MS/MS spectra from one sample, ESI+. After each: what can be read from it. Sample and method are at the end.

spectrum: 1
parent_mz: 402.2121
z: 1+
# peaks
(50.0633,3)
(69.9011,4)
(70.9326,3)
(81.0700,7) = C6H9+
(95.0853,3)
(123.1166,34) = C9H15+
(130.0211,3)
(133.0875,3)
(144.9414,3)
(145.0494,24) = C6H9O4+
(202.1071,100) = C9H16NO4+
(228.1213,3)
(311.8438,3)
(402.2108,41) = precursor
END
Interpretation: C19H32NO8+; most likely C19H31NO8 as [M+H]+. No structure assigned. It comes off at 125 s.
Chance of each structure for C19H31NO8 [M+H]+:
- CC1(C)CC(OC(=O)CCC(=O)O)CC(C)(C)N1CCOC(=O)CCC(=O)O (in silico) (0.22)
- other (0.78)

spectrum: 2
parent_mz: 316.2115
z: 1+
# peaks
(62.0604,5) = C2H8NO+
(81.0700,6) = C6H9+
(84.0808,3)
(95.0855,1)
(102.0913,100) = C5H12NO+
(103.0945,2)
(115.0388,4) = C5H7O3+
(123.1167,21) = C9H15+
(128.1069,4)
(133.0493,1)
(184.1695,2)
(316.2114,38) = precursor
END
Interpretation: C16H30NO5+; most likely C16H29NO5 as [M+H]+. No structure assigned. Class: Fatty Acyls. It comes off at 126 s.
Chance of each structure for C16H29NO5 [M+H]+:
- COC(=O)CCC(=O)OCCN1C(C)(C)CC(O)CC1(C)C (0.11)
- CC1(C)CC(OC(=O)CCCC(=O)O)CC(C)(C)N1CCO (in silico) (0.03)
- COC(=O)CCC(=O)OC1CC(C)(C)N(CCO)C(C)(C)C1 (in silico) (0.03)
- other (0.83)

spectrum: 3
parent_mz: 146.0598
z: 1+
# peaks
(55.9349,1)
(62.9294,3)
(64.9275,3)
(84.0444,2)
(84.9598,2)
(88.9684,1)
(91.0542,5) = C7H7+
(97.0077,2)
(103.9556,1)
(104.0086,2)
(105.9538,1)
(117.0572,1)
(118.0650,100) = C8H8N+
(119.0685,4)
(121.9660,12)
(122.0191,29)
(123.0224,1)
(123.9643,16)
(124.0149,2)
(128.0192,1)
(128.9506,7)
(130.0496,1)
(146.0599,37) = precursor
END
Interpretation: The ion is C9H8NO+. It comes off at 61 s.

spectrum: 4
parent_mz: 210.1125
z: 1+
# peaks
(59.0497,6) = C3H7O+
(70.0655,26) = C4H8N+
(84.9598,37)
(86.9554,5)
(89.0599,37)
(94.0653,6) = C6H8N+
(96.0809,5) = C6H10N+
(128.9508,19)
(133.0860,5)
(140.1070,7) = C8H14NO+
(146.9610,6)
(148.1117,80) = C10H14N+
(149.1158,19)
(150.0913,55) = C9H12NO+
(151.0390,7) = C8H7O3+
(151.0961,6)
(152.1069,26) = C9H14NO+
(178.0857,66) = C10H12NO2+
(186.9654,22)
(187.0267,7)
(187.9167,8)
(192.0471,5)
(192.1019,32) = C11H14NO2+
(204.9316,5)
(205.0381,6)
(205.9267,8)
(210.1123,100) = precursor
END
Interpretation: The ion is C11H16NO3+. It comes off at 62 s.

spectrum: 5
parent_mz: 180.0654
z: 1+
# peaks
(53.0390,2)
(56.9653,21)
(70.9422,3)
(72.9376,1)
(84.9598,1)
(97.9914,11)
(98.9752,2)
(105.0335,100) = C7H5O+
(106.0368,3)
(111.9683,5)
(113.9637,2)
(116.0018,4)
(116.9723,3)
(129.9788,1)
(139.0181,1)
(139.9240,2)
(139.9634,2)
(139.9822,2)
(155.9749,3)
(157.9736,1)
END
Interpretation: The ion is C9H10NO3+. It comes off at 96 s.

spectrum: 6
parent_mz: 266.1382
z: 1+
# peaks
(60.0812,3) = C3H10N+ protonated trimethylamine
(81.0699,2)
(84.9600,5)
(85.0285,100) = C4H5O2+ acylcarnitine marker
(105.0332,8) = C7H5O+ benzoyl
(115.0175,2)
(123.0445,3) = C7H7O2+ (*OC(=O)c1ccccc1)
(207.0645,19) = C11H11O4+ (*CC(CC(=O)O)OC(=O)c1ccccc1)
(248.1287,3)
(266.1384,29) = precursor
END
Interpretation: Level 2: Benzoyl-carnitine | C14H20NO4 | [M]+ | C[N+](C)(C)CC(CC(=O)O)OC(=O)c1ccccc1. It comes off at 124 s.

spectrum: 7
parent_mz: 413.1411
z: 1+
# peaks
(74.0604,2) = C3H8NO+
(102.0547,2) = C4H8NO2+
(120.0657,13) = C4H10NO3+ (*NC(C(=O)O)C(C)O)
(136.0617,100) = C5H6N5+ protonated adenine
(162.0410,74) = C6H4N5O+
(268.1041,2)
(281.0989,63) = C10H13N6O4+ (*n1cnc2c(NC(=O)NC(C(=O)O)C(C)O)ncnc21)
(282.1004,3)
END
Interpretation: Putatively N6-Threonylcarbamoyladenosine (C15H20N6O8, [M+H]+): C(=O)(O)C(NC(=O)Nc1ncnc2c1ncn2C1OC(CO)C(O)C1O)C(C)O. It comes off at 119 s.

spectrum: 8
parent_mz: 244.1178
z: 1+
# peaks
(69.0702,20) = C5H9+
(72.9375,17)
(84.9598,7)
(85.0285,5) = C4H5O2+
(86.0965,30) = C5H12N+
(90.9477,4)
(97.0649,4)
(111.9846,7)
(113.9637,24)
(123.9901,4)
(130.0497,5) = C5H8NO3+
(140.9994,5)
(142.0498,57) = C6H8NO3+
(150.1523,4)
(169.0858,52) = C9H13O3+
(177.8864,4)
(198.1126,100) = C10H16NO3+
(202.8961,4)
(203.0586,5)
(244.1176,94) = precursor
END
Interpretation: C11H18NO5+; most likely C11H17NO5 as [M+H]+. No structure assigned. Class: Carboxylic acids and derivatives. It comes off at 66 s.
Chance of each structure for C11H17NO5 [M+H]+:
- CC(C)CC(NC(=O)C1=COCCO1)C(=O)O (0.18)
- CCC(C)C(NC(=O)C1=COCCO1)C(=O)O (0.17)
- CC(C)CC(C(=O)O)N1CC(C(=O)O)CC1=O (0.07)
- other (0.58)

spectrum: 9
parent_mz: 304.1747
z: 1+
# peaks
(60.0812,22) = C3H10N+
(69.0701,5) = C5H9+
(73.0650,2)
(85.0285,79) = C4H5O2+
(97.0648,10) = C6H9O+
(115.0754,12) = C6H11O2+
(117.0398,1)
(125.0596,65) = C7H9O2+
(126.0631,2)
(130.0651,2)
(131.0727,2)
(143.0701,35) = C7H11O3+
(144.0805,1)
(144.1016,9) = C7H14NO2+
(161.0806,13) = C7H13O4+
(199.0961,2)
(203.8097,1)
(227.0913,24) = C11H15O5+
(245.1020,19) = C11H17O6+
(245.1254,2)
(246.1037,1)
(277.0263,1)
(304.1749,100) = precursor
END
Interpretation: Level 3: CAR 7:1;O2 | C14H25NO6 | [M+H]+. It comes off at 62 s.

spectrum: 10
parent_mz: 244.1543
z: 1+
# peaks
(70.9581,3)
(72.0810,7) = C4H10N+
(72.9374,30)
(83.0492,15) = C5H7O+
(84.0808,4) = C5H10N+
(84.9599,4)
(85.0285,100) = C4H5O2+
(88.9319,5)
(90.9477,13)
(108.8956,4)
(109.8692,4)
(113.9636,48)
(131.9742,20)
(154.9905,5)
(155.0525,8)
(155.9272,4)
(185.0808,24) = C9H13O4+
(203.0224,5)
(203.9037,4)
(244.1550,21) = precursor
END
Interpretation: The ion is C12H22NO4+. It comes off at 78 s.

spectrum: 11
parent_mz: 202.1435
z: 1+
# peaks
(58.0656,100) = C3H8N+
(59.0496,18) = C3H7O+
(83.0494,3)
(84.9598,2)
(101.0597,6) = C5H9O2+
(129.0545,41) = C6H9O3+
(132.9695,4)
(150.9801,1)
(153.0908,11) = C9H13O2+
(156.9754,5)
(157.0765,1)
(160.9648,2)
(178.9570,4)
(178.9698,2)
(184.0758,3)
END
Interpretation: The ion is C10H20NO3+. It comes off at 62 s.

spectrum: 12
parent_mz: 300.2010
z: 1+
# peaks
(89.0597,100) = C4H9O2+ (*CCOCCO)
(90.0630,1)
(130.0861,2)
(133.0858,49) = C6H13O3+ (*CCOCCOCCO)
(134.0891,1)
(177.1121,13)
(195.1228,4)
(239.1479,1)
(283.1745,27) = C12H27O7+
(284.1780,1)
END
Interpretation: C12H26O7, seen as [M+NH4]+; assigned to Hexaethylene glycol, OCCOCCOCCOCCOCCOCCO. It comes off at 108 s.
Chance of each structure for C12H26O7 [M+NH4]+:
- Hexaethylene glycol, OCCOCCOCCOCCOCCOCCO (0.94)
- other (0.06)

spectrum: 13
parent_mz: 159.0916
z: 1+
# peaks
(55.9348,4)
(56.9426,3)
(57.0339,2)
(72.9373,13)
(76.9330,1)
(88.9321,1)
(89.9397,1)
(90.9476,7)
(99.9478,1)
(106.9425,1)
(107.9504,1)
(113.9636,18)
(115.0541,3) = C9H7+
(117.0573,3)
(117.9593,3)
(118.0651,3) = C8H8N+
(125.9609,1)
(128.9506,2)
(130.0650,16) = C9H8N+
(130.9663,2)
(131.0681,1)
(131.9741,5)
(132.0807,71) = C9H10N+
(133.0842,3)
(135.9454,1)
(141.9584,2)
(142.0650,11) = C10H8N+
(146.9615,1)
(148.9769,2)
(153.9557,1)
(154.9903,2)
(159.0916,100) = precursor
END
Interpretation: The ion is C10H11N2+. It comes off at 55 s.

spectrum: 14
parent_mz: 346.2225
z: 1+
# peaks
(62.0605,5) = C2H8NO+
(81.0702,6) = C6H9+
(84.0808,3)
(102.0914,100) = C5H12NO+
(103.0948,2)
(123.1168,17) = C9H15+
(128.1068,3)
(145.0498,2)
(184.1695,2)
(346.2225,37) = precursor
END
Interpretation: The ion is C17H32NO6+. It comes off at 65 s.

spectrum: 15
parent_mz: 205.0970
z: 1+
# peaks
(50.9919,3)
(60.0448,4)
(78.9309,4)
(84.9599,5)
(85.0285,6)
(116.0528,5)
(118.0648,6) = C8H8N+
(132.0804,4) = C9H10N+
(139.9822,8)
(141.9781,5)
(144.0808,5) = C10H10N+
(146.0599,99) = C9H8NO+
(149.0230,5)
(153.1582,4)
(159.0915,4) = C10H11N2+
(173.0711,5)
(178.0493,5)
(188.0703,100) = C11H10NO2+
(205.0972,16) = precursor
END
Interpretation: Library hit: Tryptophan; C11H12N2O2; [M+H]+; C(c1c[nH]c2ccccc12)C(N)C(=O)O. The spectrum does not separate it from O=C(O)CNCc1c[nH]c2ccccc12. It comes off at 83 s.

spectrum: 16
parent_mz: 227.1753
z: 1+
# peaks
(55.0547,5) = C4H7+
(58.0657,1)
(69.0701,1)
(83.0855,5) = C6H11+
(84.9598,1)
(100.1121,100) = C6H14N+
(101.1154,3)
(113.9635,1)
(139.0871,1)
(144.9919,1)
(203.9384,1)
(209.1649,25) = C12H21N2O+
(227.1755,30) = precursor
END
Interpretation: The ion is C12H23N2O2+. It comes off at 73 s.

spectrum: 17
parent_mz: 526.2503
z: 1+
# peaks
(70.0654,61) = C4H8N+
(74.0603,8) = C3H8NO+
(116.0705,16) = C5H10NO2+
(155.0813,1)
(171.1133,1)
(195.0755,3)
(213.1232,100) = C10H17N2O3+
(214.1263,4)
(314.1696,1)
END
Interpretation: The ion is C23H36N5O9+. It comes off at 92 s.

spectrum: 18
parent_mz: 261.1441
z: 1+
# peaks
(84.0445,38) = C4H6NO+
(86.0601,2) = C4H8NO+
(86.0965,100) = C5H12N+
(130.0499,14) = C5H8NO3+
(132.1018,57) = C6H14NO2+
(142.0498,4) = C6H8NO3+
(152.1067,1) = C9H14NO+
(169.0856,2) = C9H13O3+
(172.9417,2)
(198.1128,16) = C10H16NO3+
(244.1179,12) = C11H18NO5+
END
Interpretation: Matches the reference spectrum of gamma-Glutamylleucine. Formula C11H20N2O5, ion [M+H]+, structure CC(C)CC(NC(=O)CCC(N)C(=O)O)C(=O)O. A positional isomer or stereoisomer could give the same spectrum. It comes off at 63 s.

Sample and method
Organism: Mus musculus
Instrument: Q Exactive
Study design: Mouse serum metabolomics comparing sleep-deprived mice with controls. Serum was collected at necropsy and analysed by untargeted LC-MS/MS in positive mode.
Preparation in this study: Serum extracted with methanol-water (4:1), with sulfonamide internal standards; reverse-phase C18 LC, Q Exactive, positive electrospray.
Extract: methanol-water (4:1)
Material: serum
Method: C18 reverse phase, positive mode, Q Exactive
Treatment: sleep deprivation
Strain: C57BL/6N
Project: ONR Primary - plasma
